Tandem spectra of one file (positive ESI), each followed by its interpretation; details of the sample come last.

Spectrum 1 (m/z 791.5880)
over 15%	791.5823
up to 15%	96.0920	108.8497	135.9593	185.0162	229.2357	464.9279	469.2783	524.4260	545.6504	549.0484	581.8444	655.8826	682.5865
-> Unassigned. RT 686 s.

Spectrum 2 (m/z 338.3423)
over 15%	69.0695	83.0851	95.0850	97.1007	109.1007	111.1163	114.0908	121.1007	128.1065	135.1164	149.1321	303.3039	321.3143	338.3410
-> Neutral losses: H3N (ammonia) to 321.3143. [M+H]+ of FA 22:1 amide, C22H43NO; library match, given at the level the spectrum supports. The chain is known only by its carbons and double bonds. RT 692 s.

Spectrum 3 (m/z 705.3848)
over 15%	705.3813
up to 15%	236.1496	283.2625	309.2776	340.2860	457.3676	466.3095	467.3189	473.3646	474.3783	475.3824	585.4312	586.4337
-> Unknown. RT 727 s.

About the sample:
Source given for the study: environmental samples
MS platform: LTQ Orbitrap Elite
Sample: latitude and longitude as deposited: 32.55 N, 117.08 W; setting: river water (Tijuana River); extract: PPL solid-phase extraction; method: LC-MS/MS positive mode, LTQ Orbitrap Elite; site: Tijuana River; material: seawater or river water
Project: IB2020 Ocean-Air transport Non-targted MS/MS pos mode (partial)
